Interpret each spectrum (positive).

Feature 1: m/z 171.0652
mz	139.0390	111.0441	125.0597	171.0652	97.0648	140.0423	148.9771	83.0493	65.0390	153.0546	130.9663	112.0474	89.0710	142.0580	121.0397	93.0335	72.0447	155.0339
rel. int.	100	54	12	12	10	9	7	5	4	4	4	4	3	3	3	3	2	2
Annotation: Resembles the [M+H]+ spectrum of 2,6-Dihydroxy-4-Methoxytoluene (COc1cc(O)c(C)c(O)c1, m/z 155.0703); the precursor differs by +O. (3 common, 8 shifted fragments) That gives C8H10O4 ([M+H]+). The formula is firmer than the structure. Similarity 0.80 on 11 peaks. Retention time: 59 s.
Assigned peaks: 171.0652 C8H11O4+ precursor; 153.0546 C8H9O3+ loss of H2O; 139.0390 C7H7O3+ loss of CH4O; 125.0597 C7H9O2+ loss of CH2O2; 111.0441 C6H7O2+ loss of C2H4O2; 97.0648 C6H9O+ loss of C2H2O3; 83.0493 C5H7O+ loss of C3H4O3

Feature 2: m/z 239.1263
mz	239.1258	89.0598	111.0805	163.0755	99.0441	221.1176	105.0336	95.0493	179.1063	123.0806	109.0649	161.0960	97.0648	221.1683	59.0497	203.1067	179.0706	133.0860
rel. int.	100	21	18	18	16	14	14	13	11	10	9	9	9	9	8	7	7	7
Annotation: Composition C11H20NaO4+; not identified further. Another ion of the same compound would help confirm this. Retention time: 121 s.
Assigned peaks: 239.1258 C11H20NaO4+ precursor; 179.1063 C11H15O2+ loss of H5NaO2; 161.0960 C11H13O+ loss of H7NaO3; 133.0860 C6H13O3+ loss of C5H7NaO; 123.0806 C8H11O+ loss of C3H9NaO3; 111.0805 C7H11O+ loss of C4H9NaO3; 109.0649 C7H9O+ loss of C4H11NaO3; 105.0336 C7H5O+ loss of C4H15NaO3; 99.0441 C5H7O2+ loss of C6H13NaO2; 97.0648 C6H9O+ loss of C5H11NaO3; 95.0493 C6H7O+ loss of C5H13NaO3; 89.0598 C4H9O2+ loss of C7H11NaO2; 59.0497 C3H7O+ loss of C8H13NaO3

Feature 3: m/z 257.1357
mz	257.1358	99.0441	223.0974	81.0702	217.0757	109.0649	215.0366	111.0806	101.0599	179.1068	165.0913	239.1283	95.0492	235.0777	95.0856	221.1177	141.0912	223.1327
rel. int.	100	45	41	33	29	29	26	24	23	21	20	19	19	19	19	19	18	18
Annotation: C11H22NaO5+; most likely C11H22O5 as [M+Na]+. No structure assigned. Another ion of the same compound would help confirm this. Retention time: 122 s.
Assigned peaks: 257.1358 C11H22NaO5+ precursor; 179.1068 C11H15O2+ loss of H7NaO3; 165.0913 C10H13O2+ loss of CH9NaO3; 141.0912 C8H13O2+ loss of C3H9NaO3; 111.0806 C7H11O+ loss of C4H11NaO4; 109.0649 C7H9O+ loss of C4H13NaO4; 101.0599 C5H9O2+ loss of C6H13NaO3; 99.0441 C5H7O2+ loss of C6H15NaO3; 95.0856 C7H11+ loss of C4H11NaO5; 95.0492 C6H7O+ loss of C5H15NaO4; 81.0702 C6H9+ loss of C5H13NaO5

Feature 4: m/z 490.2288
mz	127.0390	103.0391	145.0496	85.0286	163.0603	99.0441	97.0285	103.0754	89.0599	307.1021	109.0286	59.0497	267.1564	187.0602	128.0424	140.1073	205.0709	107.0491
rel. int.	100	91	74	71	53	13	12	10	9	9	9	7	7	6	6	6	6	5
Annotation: Composition C22H36NO11+; not identified further. Retention time: 130 s.
Assigned peaks: 307.1021 C12H19O9+ loss of C10H17NO2; 205.0709 C8H13O6+; 187.0602 C8H11O5+; 163.0603 C6H11O5+; 145.0496 C6H9O4+; 127.0390 C6H7O3+; 109.0286 C6H5O2+; 107.0491 C7H7O+; 103.0754 C5H11O2+; 103.0391 C4H7O3+; 99.0441 C5H7O2+; 97.0285 C5H5O2+; 89.0599 C4H9O2+; 85.0286 C4H5O2+; 59.0497 C3H7O+

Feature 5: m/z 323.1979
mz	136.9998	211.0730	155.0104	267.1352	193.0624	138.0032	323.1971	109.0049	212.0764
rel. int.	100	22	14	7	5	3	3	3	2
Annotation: Composition C17H32KO3+; not identified further. Another ion of the same compound would help confirm this. Retention time: 247 s.
Assigned peaks: 323.1971 C17H32KO3+ precursor; 267.1352 C13H24KO3+ loss of C4H8; 211.0730 C9H16KO3+ loss of C8H16; 193.0624 C9H14KO2+ loss of C8H18O; 155.0104 C5H8KO3+ loss of C12H24; 136.9998 C5H6KO2+ loss of C12H26O

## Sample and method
Sample origin: Homo sapiens
Mass spectrometer: Q Exactive
This injection: extract: ethanol-water (9:1); method: C18 reverse phase, positive ESI, Q Exactive; time: day 4; material: oral cavity swab
Keywords: SEED, untargeted metabolomics, fecal
Repository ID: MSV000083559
